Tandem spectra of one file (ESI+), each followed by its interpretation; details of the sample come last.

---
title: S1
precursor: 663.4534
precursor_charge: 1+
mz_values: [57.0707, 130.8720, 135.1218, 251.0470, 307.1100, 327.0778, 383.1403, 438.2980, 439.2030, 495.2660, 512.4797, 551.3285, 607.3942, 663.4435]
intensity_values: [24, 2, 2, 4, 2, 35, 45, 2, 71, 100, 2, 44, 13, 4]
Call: No confident match or formula. tR 10.5 min.

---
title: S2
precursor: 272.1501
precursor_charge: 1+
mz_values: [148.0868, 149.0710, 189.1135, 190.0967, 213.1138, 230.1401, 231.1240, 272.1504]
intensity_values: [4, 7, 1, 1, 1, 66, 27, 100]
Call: Composition C14H18N5O+; not identified further. Another ion of the same compound would help confirm this. Estimated probability 0.92. tR 11.8 min.
Peaks: 148.0868 C8H10N3+; 149.0710 C8H9N2O+; 230.1401 C12H16N5+; 231.1240 C12H15N4O+; 272.1504 C14H18N5O+ (precursor)

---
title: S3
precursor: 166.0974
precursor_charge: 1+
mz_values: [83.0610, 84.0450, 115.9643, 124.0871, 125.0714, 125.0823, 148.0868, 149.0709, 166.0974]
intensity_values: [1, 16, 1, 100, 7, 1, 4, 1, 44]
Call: Likely formula C8H11N3O ([M+H]+, ion C8H12N3O+). Class: Organonitrogen compounds. Estimated probability 0.98. tR 10.9 min.
Possible structures for C8H11N3O [M+H]+ (probability): N-(4,6-dimethylpyrimidin-2-yl)acetamide, CC(=O)Nc1nc(C)cc(C)n1: 5%; N-(2,5-dimethylpyrimidin-4-yl)acetamide, CC(=O)Nc1nc(C)ncc1C (in silico): 5%; something else: 90%
Peaks: 84.0450 C4H6NO+; 124.0871 C6H10N3+; 125.0714 C6H9N2O+; 166.0974 C8H12N3O+ (precursor)

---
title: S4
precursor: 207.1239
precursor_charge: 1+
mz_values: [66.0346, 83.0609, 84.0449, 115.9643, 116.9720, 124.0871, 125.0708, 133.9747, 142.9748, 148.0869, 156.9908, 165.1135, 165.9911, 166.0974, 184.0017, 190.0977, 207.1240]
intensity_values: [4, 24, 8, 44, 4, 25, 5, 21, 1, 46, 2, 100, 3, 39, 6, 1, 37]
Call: Composition C10H15N4O+; not identified further. Estimated probability 0.95. tR 9.3 min.
Peaks: 83.0609 C4H7N2+; 84.0449 C4H6NO+; 124.0871 C6H10N3+; 125.0708 C6H9N2O+; 148.0869 C8H10N3+; 165.1135 C8H13N4+; 166.0974 C8H12N3O+; 207.1240 C10H15N4O+ (precursor)

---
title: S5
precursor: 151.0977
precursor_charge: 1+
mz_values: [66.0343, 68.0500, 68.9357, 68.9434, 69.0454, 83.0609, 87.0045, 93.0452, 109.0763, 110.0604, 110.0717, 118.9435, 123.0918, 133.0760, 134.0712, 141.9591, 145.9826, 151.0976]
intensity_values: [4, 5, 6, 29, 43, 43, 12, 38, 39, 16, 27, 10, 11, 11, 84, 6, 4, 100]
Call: Composition C7H11N4+; not identified further. Estimated probability 0.99. tR 11.8 min.
Peaks: 66.0343 C4H4N+; 68.0500 C4H6N+; 69.0454 C3H5N2+; 83.0609 C4H7N2+; 93.0452 C5H5N2+; 109.0763 C6H9N2+; 110.0717 C5H8N3+; 134.0712 C7H8N3+; 151.0976 C7H11N4+ (precursor)

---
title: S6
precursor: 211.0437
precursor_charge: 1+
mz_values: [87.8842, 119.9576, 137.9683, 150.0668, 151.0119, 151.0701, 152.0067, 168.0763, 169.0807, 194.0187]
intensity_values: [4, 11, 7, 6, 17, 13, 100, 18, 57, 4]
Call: No annotation. tR 9.5 min.

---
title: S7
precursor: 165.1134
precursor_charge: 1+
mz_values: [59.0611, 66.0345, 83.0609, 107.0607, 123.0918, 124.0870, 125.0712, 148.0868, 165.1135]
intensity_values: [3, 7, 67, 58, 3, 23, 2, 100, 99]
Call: Composition C8H13N4+; not identified further. Estimated probability 1.00. tR 11.8 min.
Peaks: 66.0345 C4H4N+; 83.0609 C4H7N2+; 107.0607 C6H7N2+; 124.0870 C6H10N3+; 148.0868 C8H10N3+; 165.1135 C8H13N4+ (precursor)

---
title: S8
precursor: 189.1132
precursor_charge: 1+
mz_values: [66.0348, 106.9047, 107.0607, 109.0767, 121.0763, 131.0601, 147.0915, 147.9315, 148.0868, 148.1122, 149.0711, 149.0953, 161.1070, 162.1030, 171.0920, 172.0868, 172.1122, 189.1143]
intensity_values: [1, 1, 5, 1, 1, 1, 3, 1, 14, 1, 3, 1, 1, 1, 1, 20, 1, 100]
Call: Composition C10H13N4+; not identified further. Estimated probability 1.00. tR 11.8 min.
Peaks: 66.0348 C4H4N+; 107.0607 C6H7N2+; 131.0601 C8H7N2+; 147.0915 C9H11N2+; 148.0868 C8H10N3+; 162.1030 C9H12N3+; 172.0868 C10H10N3+; 189.1143 C10H13N4+ (precursor)

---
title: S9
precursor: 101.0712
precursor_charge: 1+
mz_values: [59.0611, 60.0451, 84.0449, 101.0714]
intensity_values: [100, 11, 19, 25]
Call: Composition C4H9N2O+; not identified further. Estimated probability 0.94. tR 11.8 min.
Possible structures for C4H8N2O [M+H]+ (probability): N-(1-hydroxyethenyl)-N'-methylmethanimidamide, C=C(O)NC=NC: 5%; N-(1-aminoethylidene)acetamide, CC(=O)N=C(C)N: 3%; 2-amino-1-methylazetidin-3-one, CN1CC(=O)C1N: 3%; something else: 89%
Peaks: 59.0611 C2H7N2+; 60.0451 C2H6NO+; 84.0449 C4H6NO+; 101.0714 C4H9N2O+ (precursor)

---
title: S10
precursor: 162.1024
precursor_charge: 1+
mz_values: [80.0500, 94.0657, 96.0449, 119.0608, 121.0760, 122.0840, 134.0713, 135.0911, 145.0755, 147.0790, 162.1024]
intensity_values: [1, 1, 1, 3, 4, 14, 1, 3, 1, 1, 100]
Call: Likely formula C9H11N3 ([M+H]+, ion C9H12N3+). Estimated probability 0.71. tR 11.7 min.
Peaks: 80.0500 C5H6N+; 94.0657 C6H8N+; 119.0608 C7H7N2+; 121.0760 C7H9N2+; 122.0840 C7H10N2+•; 134.0713 C7H8N3+; 135.0911 C8H11N2+; 145.0755 C9H9N2+; 162.1024 C9H12N3+ (precursor)

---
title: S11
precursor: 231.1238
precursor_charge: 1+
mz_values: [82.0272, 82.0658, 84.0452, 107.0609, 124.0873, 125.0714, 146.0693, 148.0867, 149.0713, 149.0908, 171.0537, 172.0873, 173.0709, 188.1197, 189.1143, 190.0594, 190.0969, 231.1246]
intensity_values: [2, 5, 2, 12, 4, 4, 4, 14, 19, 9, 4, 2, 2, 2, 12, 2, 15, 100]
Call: Composition C12H15N4O+; not identified further. Estimated probability 1.00. tR 11.7 min.
Peaks: 82.0658 C5H8N+; 84.0452 C4H6NO+; 107.0609 C6H7N2+; 124.0873 C6H10N3+; 125.0714 C6H9N2O+; 148.0867 C8H10N3+; 149.0713 C8H9N2O+; 172.0873 C10H10N3+; 173.0709 C10H9N2O+; 189.1143 C10H13N4+; 190.0969 C10H12N3O+; 231.1246 C12H15N4O+ (precursor)

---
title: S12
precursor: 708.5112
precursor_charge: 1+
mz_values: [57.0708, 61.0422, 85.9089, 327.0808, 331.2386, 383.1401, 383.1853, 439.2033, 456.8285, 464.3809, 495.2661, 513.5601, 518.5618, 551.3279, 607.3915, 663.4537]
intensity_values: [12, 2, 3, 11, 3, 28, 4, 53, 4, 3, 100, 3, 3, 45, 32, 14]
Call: No annotation. tR 10.5 min.

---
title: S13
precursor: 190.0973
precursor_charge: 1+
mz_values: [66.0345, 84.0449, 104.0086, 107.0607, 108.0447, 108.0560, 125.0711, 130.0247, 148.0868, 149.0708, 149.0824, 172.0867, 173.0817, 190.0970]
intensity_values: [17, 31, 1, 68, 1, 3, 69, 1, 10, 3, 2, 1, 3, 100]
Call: Composition C10H12N3O+; not identified further. Estimated probability 0.99. tR 11.7 min.
Peaks: 66.0345 C4H4N+; 84.0449 C4H6NO+; 107.0607 C6H7N2+; 108.0560 C5H6N3+; 125.0711 C6H9N2O+; 148.0868 C8H10N3+; 149.0708 C8H9N2O+; 190.0970 C10H12N3O+ (precursor)

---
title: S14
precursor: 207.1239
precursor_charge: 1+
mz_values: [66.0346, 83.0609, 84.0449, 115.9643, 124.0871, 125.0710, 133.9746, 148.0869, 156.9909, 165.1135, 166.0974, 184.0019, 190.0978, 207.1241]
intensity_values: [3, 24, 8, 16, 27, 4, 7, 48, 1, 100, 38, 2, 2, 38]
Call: Composition C10H15N4O+; not identified further. Estimated probability 0.95. tR 11.7 min.
Peaks: 83.0609 C4H7N2+; 84.0449 C4H6NO+; 124.0871 C6H10N3+; 148.0869 C8H10N3+; 165.1135 C8H13N4+; 166.0974 C8H12N3O+; 207.1241 C10H15N4O+ (precursor)

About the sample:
Species: Mus musculus
MS platform: Q Exactive
Preparation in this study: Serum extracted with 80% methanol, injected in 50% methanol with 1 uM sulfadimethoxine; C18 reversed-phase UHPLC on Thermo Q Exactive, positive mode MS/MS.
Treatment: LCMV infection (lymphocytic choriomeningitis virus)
Material: blood serum
Method: C18 RP UHPLC, Q Exactive, positive mode
Extract: 80% methanol
Title: Lab Serum Samples 11122019
